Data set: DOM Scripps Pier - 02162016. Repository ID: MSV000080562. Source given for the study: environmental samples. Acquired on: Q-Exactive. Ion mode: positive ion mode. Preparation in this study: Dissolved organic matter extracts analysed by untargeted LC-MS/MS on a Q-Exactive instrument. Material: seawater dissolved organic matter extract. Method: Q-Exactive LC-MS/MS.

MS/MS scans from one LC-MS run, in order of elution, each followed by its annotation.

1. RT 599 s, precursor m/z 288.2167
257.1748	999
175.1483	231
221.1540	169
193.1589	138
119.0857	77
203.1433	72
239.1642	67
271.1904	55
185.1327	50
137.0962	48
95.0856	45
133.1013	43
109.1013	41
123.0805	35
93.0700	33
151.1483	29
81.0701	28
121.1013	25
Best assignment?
Composition C15H30NO4+; not identified further. (p = 1.00).
Peak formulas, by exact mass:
- 95.0856 = C7H11+
- 109.1013 = C8H13+
- 119.0857 = C9H11+
- 133.1013 = C10H13+
- 137.0962 = C9H13O+
- 175.1483 = C13H19+
- 185.1327 = C14H17+
- 193.1589 = C13H21O+
- 203.1433 = C14H19O+
- 221.1540 = C14H21O2+
- 239.1642 = C14H23O3+
- 257.1748 = C14H25O4+
- 271.1904 = C15H27O4+

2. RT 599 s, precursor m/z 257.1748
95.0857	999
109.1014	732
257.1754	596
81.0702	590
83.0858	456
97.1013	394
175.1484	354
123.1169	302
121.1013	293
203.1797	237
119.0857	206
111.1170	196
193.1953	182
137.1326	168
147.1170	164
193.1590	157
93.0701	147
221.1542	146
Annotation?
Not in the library, but it fragments like Dodecanedioic acid (O=C(O)CCCCCCCCCCC(=O)O) offset by +26.0157 = +C2H2. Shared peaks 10, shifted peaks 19. Ion C14H25O4+, neutral C14H24O4. The scaffold is a hypothesis. Possibly an in-source product of 1.
Peak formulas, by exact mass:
- 81.0702 = C6H9+
- 83.0858 = C6H11+
- 93.0701 = C7H9+
- 95.0857 = C7H11+
- 97.1013 = C7H13+
- 109.1014 = C8H13+
- 119.0857 = C9H11+
- 121.1013 = C9H13+
- 123.1169 = C9H15+
- 147.1170 = C11H15+
- 175.1484 = C13H19+
- 193.1590 = C13H21O+
- 221.1542 = C14H21O2+
- 257.1754 = C14H25O4+ (precursor)

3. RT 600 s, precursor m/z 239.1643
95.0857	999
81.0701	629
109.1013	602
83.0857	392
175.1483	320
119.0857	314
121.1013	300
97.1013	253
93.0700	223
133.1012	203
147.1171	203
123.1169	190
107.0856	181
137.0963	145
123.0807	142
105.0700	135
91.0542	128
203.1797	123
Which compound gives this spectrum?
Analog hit: Dodecanedioic acid | O=C(O)CCCCCCCCCCC(=O)O | [M+H-H2O]+ | delta +26.0157 | +C2H2. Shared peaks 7, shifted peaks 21. Ion formula C14H23O3+. Probably C2H2 more (two carbons and a double bond); the site is not known. The scaffold is a hypothesis.
Peak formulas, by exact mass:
- 81.0701 = C6H9+
- 83.0857 = C6H11+
- 91.0542 = C7H7+
- 93.0700 = C7H9+
- 95.0857 = C7H11+
- 97.1013 = C7H13+
- 105.0700 = C8H9+
- 107.0856 = C8H11+
- 109.1013 = C8H13+
- 119.0857 = C9H11+
- 121.1013 = C9H13+
- 123.0807 = C8H11O+
- 123.1169 = C9H15+
- 133.1012 = C10H13+
- 137.0963 = C9H13O+
- 147.1171 = C11H15+
- 175.1483 = C13H19+

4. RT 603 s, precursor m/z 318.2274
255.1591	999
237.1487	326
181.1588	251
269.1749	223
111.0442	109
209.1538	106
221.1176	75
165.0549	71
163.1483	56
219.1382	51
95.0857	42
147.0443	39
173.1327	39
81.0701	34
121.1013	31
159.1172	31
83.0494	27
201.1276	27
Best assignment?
Likely formula C16H28O5 ([M+NH4]+, ion C16H32NO5+). (p = 0.98).
Peak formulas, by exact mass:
- 95.0857 = C7H11+
- 111.0442 = C6H7O2+
- 163.1483 = C12H19+
- 165.0549 = C9H9O3+
- 181.1588 = C12H21O+
- 209.1538 = C13H21O2+
- 219.1382 = C14H19O2+
- 237.1487 = C14H21O3+
- 255.1591 = C14H23O4+
- 269.1749 = C15H25O4+

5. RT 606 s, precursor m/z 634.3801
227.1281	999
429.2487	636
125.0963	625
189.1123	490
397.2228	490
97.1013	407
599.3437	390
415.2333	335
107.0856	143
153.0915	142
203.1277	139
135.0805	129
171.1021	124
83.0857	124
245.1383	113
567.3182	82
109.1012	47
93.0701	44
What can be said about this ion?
Likely formula C31H52O12 ([M+NH4]+, ion C31H56NO12+). (p = 0.99).
Peak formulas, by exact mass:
- 83.0857 = C6H11+
- 93.0701 = C7H9+
- 97.1013 = C7H13+
- 107.0856 = C8H11+
- 109.1012 = C8H13+
- 125.0963 = C8H13O+
- 135.0805 = C9H11O+
- 153.0915 = C9H13O2+
- 171.1021 = C9H15O3+
- 189.1123 = C9H17O4+
- 203.1277 = C10H19O4+
- 227.1281 = C12H19O4+
- 245.1383 = C12H21O5+
- 397.2228 = C21H33O7+
- 415.2333 = C21H35O8+
- 429.2487 = C22H37O8+
- 567.3182 = C30H47O10+
- 599.3437 = C31H51O11+

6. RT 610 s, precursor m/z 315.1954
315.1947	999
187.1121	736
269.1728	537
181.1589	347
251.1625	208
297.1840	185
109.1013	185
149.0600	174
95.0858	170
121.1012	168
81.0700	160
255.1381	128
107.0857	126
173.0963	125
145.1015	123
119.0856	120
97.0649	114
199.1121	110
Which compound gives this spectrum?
Composition C20H27O3+; not identified further. (p = 0.99).
Peak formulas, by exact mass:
- 81.0700 = C6H9+
- 95.0858 = C7H11+
- 97.0649 = C6H9O+
- 107.0857 = C8H11+
- 109.1013 = C8H13+
- 119.0856 = C9H11+
- 121.1012 = C9H13+
- 145.1015 = C11H13+
- 149.0600 = C9H9O2+
- 173.0963 = C12H13O+
- 181.1589 = C12H21O+
- 187.1121 = C13H15O+
- 199.1121 = C14H15O+
- 255.1381 = C17H19O2+
- 315.1947 = C20H27O3+ (precursor)

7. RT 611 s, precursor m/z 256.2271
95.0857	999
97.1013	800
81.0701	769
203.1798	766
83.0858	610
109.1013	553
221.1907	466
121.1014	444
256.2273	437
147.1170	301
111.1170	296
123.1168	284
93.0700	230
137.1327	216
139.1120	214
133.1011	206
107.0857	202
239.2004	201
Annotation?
Composition C15H30NO2+; not identified further. (p = 0.99).
Peak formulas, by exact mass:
- 81.0701 = C6H9+
- 83.0858 = C6H11+
- 93.0700 = C7H9+
- 95.0857 = C7H11+
- 97.1013 = C7H13+
- 107.0857 = C8H11+
- 109.1013 = C8H13+
- 111.1170 = C8H15+
- 121.1014 = C9H13+
- 123.1168 = C9H15+
- 133.1011 = C10H13+
- 137.1327 = C10H17+
- 139.1120 = C9H15O+
- 203.1798 = C15H23+
- 221.1907 = C15H25O+
- 239.2004 = C15H27O2+
- 256.2273 = C15H30NO2+ (precursor)

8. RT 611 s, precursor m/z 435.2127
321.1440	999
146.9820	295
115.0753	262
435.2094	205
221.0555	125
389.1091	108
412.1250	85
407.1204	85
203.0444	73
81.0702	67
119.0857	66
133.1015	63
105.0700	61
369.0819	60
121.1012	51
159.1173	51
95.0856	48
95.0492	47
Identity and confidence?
Likely formula C18H37O8P ([M+Na]+, ion C18H37NaO8P+). (p = 0.90).
Peak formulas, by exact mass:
- 81.0702 = C6H9+
- 95.0492 = C6H7O+
- 95.0856 = C7H11+
- 105.0700 = C8H9+
- 115.0753 = C6H11O2+
- 119.0857 = C9H11+
- 121.1012 = C9H13+
- 133.1015 = C10H13+
- 146.9820 = C2H5NaO4P+
- 159.1173 = C12H15+
- 203.0444 = C6H13NaO4P+
- 221.0555 = C6H15NaO5P+
- 321.1440 = C12H27NaO6P+
- 435.2094 = C18H37NaO8P+ (precursor)
Candidates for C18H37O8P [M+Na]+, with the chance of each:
- bis(2-butoxyethyl) 2-(4-oxobutoxy)ethyl phosphate, CCCCOCCOP(=O)(OCCOCCCC)OCCOCCCC=O, p=0.11
- CCCCOCCOP(=O)(OCCOCCCC)OCCOC(=O)CCC (in silico), p=0.08
- CCCCOCCOP(=O)(OCCOCCCC)OCCOC(=O)C(C)C (in silico), p=0.03
- other, p=0.78

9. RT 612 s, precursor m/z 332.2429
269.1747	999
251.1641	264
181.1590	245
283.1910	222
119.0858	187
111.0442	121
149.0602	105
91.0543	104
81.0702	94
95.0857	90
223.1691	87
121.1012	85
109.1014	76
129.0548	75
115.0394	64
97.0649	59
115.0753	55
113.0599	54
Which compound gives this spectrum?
Likely formula C17H30O5 ([M+NH4]+, ion C17H34NO5+). (p = 0.93).
Peak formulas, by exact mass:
- 81.0702 = C6H9+
- 91.0543 = C7H7+
- 95.0857 = C7H11+
- 97.0649 = C6H9O+
- 109.1014 = C8H13+
- 111.0442 = C6H7O2+
- 113.0599 = C6H9O2+
- 115.0394 = C5H7O3+
- 115.0753 = C6H11O2+
- 119.0858 = C9H11+
- 121.1012 = C9H13+
- 129.0548 = C6H9O3+
- 149.0602 = C9H9O2+
- 181.1590 = C12H21O+
- 223.1691 = C14H23O2+
- 251.1641 = C15H23O3+
- 269.1747 = C15H25O4+
- 283.1910 = C16H27O4+

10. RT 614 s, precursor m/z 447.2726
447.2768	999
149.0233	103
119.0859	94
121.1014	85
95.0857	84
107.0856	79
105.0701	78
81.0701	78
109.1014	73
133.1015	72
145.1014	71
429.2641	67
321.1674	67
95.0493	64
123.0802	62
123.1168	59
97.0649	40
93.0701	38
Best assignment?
C26H39O6+ fits the precursor and fragments; [M+H]+ of C26H38O6. Structure not assigned.
Peak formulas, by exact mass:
- 81.0701 = C6H9+
- 93.0701 = C7H9+
- 95.0493 = C6H7O+
- 95.0857 = C7H11+
- 97.0649 = C6H9O+
- 105.0701 = C8H9+
- 107.0856 = C8H11+
- 109.1014 = C8H13+
- 119.0859 = C9H11+
- 121.1014 = C9H13+
- 123.0802 = C8H11O+
- 123.1168 = C9H15+
- 133.1015 = C10H13+
- 145.1014 = C11H13+
- 149.0233 = C8H5O3+
- 429.2641 = C26H37O5+
- 447.2768 = C26H39O6+ (precursor)

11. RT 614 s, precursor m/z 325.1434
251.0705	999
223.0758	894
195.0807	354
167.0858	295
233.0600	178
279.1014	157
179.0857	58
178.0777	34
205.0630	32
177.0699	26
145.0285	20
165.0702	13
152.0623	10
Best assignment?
Composition C20H21O4+; not identified further. (p = 1.00).
Peak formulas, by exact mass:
- 167.0858 = C13H11+
- 179.0857 = C14H11+
- 195.0807 = C14H11O+
- 223.0758 = C15H11O2+
- 251.0705 = C16H11O3+
- 279.1014 = C18H15O3+

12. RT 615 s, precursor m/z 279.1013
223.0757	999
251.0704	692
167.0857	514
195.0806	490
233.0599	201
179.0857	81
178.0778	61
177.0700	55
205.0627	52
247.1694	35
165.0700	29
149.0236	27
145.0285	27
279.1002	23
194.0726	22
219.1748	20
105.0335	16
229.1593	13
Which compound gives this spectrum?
Likely formula C18H14O3 ([M+H]+, ion C18H15O3+). (p = 0.95).
Peak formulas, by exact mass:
- 167.0857 = C13H11+
- 177.0700 = C14H9+
- 179.0857 = C14H11+
- 195.0806 = C14H11O+
- 223.0757 = C15H11O2+
- 233.0599 = C16H9O2+
- 251.0704 = C16H11O3+
- 279.1002 = C18H15O3+ (precursor)
Candidates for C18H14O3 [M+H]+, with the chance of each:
- 2-ethoxy-3-phenylnaphthalene-1,4-dione, CCOC1=C(c2ccccc2)C(=O)c2ccccc2C1=O, p=0.34
- 2-ethoxy-6-phenylnaphthalene-1,4-dione, CCOC1=CC(=O)c2cc(-c3ccccc3)ccc2C1=O, p=0.12
- 2-(4-ethoxyphenyl)naphthalene-1,4-dione, CCOc1ccc(C2=CC(=O)c3ccccc3C2=O)cc1, p=0.05
- 2-ethoxy-5-phenylnaphthalene-1,4-dione, CCOC1=CC(=O)c2c(cccc2-c2ccccc2)C1=O, p=0.03
- other, p=0.46

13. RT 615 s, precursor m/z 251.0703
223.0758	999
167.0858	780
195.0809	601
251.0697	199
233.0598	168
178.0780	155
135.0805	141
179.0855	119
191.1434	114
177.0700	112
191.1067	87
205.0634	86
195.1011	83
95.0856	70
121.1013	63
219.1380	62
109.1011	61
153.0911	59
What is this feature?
Composition C16H11O3+; not identified further. (p = 1.00).
Peak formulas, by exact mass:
- 167.0858 = C13H11+
- 177.0700 = C14H9+
- 178.0780 = C14H10+•
- 179.0855 = C14H11+
- 195.0809 = C14H11O+
- 223.0758 = C15H11O2+
- 233.0598 = C16H9O2+
- 251.0697 = C16H11O3+ (precursor)

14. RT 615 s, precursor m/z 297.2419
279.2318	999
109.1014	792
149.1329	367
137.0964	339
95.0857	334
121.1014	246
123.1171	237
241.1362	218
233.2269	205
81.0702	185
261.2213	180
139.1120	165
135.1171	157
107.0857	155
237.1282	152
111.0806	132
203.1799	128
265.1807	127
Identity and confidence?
Composition C18H33O3+; not identified further. (p = 1.00).
Peak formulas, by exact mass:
- 81.0702 = C6H9+
- 95.0857 = C7H11+
- 107.0857 = C8H11+
- 109.1014 = C8H13+
- 111.0806 = C7H11O+
- 121.1014 = C9H13+
- 123.1171 = C9H15+
- 135.1171 = C10H15+
- 137.0964 = C9H13O+
- 139.1120 = C9H15O+
- 149.1329 = C11H17+
- 203.1799 = C15H23+
- 233.2269 = C17H29+
- 261.2213 = C18H29O+
- 279.2318 = C18H31O2+

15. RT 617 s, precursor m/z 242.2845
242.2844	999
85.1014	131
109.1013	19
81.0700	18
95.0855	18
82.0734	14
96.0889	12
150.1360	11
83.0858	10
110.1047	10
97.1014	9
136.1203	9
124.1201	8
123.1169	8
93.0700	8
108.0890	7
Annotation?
Composition C16H36N+; not identified further. (p = 1.00).
Peak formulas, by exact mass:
- 83.0858 = C6H11+
- 85.1014 = C6H13+
- 97.1014 = C7H13+
- 242.2844 = C16H36N+ (precursor)

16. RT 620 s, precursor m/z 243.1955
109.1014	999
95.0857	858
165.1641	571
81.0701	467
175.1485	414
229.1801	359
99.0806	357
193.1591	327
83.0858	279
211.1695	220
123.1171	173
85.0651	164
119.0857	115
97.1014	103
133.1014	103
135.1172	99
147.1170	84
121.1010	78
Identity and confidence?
Likely formula C14H26O3 ([M+H]+, ion C14H27O3+). (p = 0.98).
Peak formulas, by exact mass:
- 81.0701 = C6H9+
- 83.0858 = C6H11+
- 85.0651 = C5H9O+
- 95.0857 = C7H11+
- 97.1014 = C7H13+
- 99.0806 = C6H11O+
- 109.1014 = C8H13+
- 119.0857 = C9H11+
- 121.1010 = C9H13+
- 123.1171 = C9H15+
- 133.1014 = C10H13+
- 147.1170 = C11H15+
- 165.1641 = C12H21+
- 175.1485 = C13H19+
- 193.1591 = C13H21O+
- 211.1695 = C13H23O2+
- 229.1801 = C13H25O3+
Candidates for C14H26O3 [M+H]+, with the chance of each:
- methyl 8-oxotridecanoate, CCCCCC(=O)CCCCCCC(=O)OC, p=0.09
- methyl 12-oxotridecanoate, COC(=O)CCCCCCCCCCC(C)=O, p=0.04
- methyl 9-oxotridecanoate, CCCCC(=O)CCCCCCCC(=O)OC, p=0.04
- other, p=0.83

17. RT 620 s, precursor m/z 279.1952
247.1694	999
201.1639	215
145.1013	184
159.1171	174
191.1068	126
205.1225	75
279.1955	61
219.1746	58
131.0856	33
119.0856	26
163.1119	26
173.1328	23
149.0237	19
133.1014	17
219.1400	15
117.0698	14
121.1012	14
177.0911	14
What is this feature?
Composition C17H27O3+; not identified further. (p = 1.00).
Peak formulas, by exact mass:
- 145.1013 = C11H13+
- 159.1171 = C12H15+
- 191.1068 = C12H15O2+
- 201.1639 = C15H21+
- 205.1225 = C13H17O2+
- 219.1746 = C15H23O+
- 247.1694 = C16H23O2+
- 279.1955 = C17H27O3+ (precursor)

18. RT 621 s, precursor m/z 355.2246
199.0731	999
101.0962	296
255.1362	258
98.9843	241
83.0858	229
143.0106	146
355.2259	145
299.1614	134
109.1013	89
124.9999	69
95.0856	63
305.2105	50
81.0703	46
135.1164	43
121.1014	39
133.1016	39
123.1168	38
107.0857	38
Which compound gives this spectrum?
Likely formula C16H35O6P ([M+H]+, ion C16H36O6P+). (p = 0.97).
Peak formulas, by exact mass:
- 81.0703 = C6H9+
- 83.0858 = C6H11+
- 95.0856 = C7H11+
- 98.9843 = H4O4P+
- 101.0962 = C6H13O+
- 109.1013 = C8H13+
- 124.9999 = C2H6O4P+
- 135.1164 = C10H15+
- 143.0106 = C2H8O5P+
- 199.0731 = C6H16O5P+
- 255.1362 = C10H24O5P+
- 299.1614 = C12H28O6P+
- 355.2259 = C16H36O6P+ (precursor)
Candidates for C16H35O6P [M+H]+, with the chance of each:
- CCCCOCCOP(=O)(OCCCC)OCCOCCCC (in silico), p=0.22
- other, p=0.78

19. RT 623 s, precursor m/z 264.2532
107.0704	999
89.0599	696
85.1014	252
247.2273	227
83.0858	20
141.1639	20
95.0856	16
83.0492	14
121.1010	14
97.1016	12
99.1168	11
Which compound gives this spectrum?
Likely formula C14H30O3 ([M+NH4]+, ion C14H34NO3+). Class: Organooxygen compounds. (p = 0.98).
Peak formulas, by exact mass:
- 85.1014 = C6H13+
- 107.0704 = C4H11O3+
- 247.2273 = C14H31O3+
Candidates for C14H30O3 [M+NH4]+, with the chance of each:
- 2-(2-decoxyethoxy)ethanol, CCCCCCCCCCOCCOCCO, p=0.30
- 2-[2-(8-methylnonoxy)ethoxy]ethanol, CC(C)CCCCCCCOCCOCCO, p=0.07
- other, p=0.63

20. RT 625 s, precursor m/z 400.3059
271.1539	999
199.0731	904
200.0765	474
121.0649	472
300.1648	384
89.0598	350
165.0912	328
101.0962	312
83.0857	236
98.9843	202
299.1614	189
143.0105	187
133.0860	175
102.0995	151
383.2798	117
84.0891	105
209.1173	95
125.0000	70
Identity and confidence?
Likely formula C22H38O5 ([M+NH4]+, ion C22H42NO5+). (p = 0.99).
Peak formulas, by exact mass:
- 83.0857 = C6H11+
- 101.0962 = C6H13O+
- 121.0649 = C8H9O+
- 165.0912 = C10H13O2+
- 209.1173 = C12H17O3+
- 271.1539 = C14H23O5+
- 383.2798 = C22H39O5+
Candidates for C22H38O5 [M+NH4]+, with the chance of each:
- Triton X-45(n=4), CC(C)(C)CC(C)(C)c1ccc(OCCOCCOCCOCCO)cc1, p=0.44
- other, p=0.56
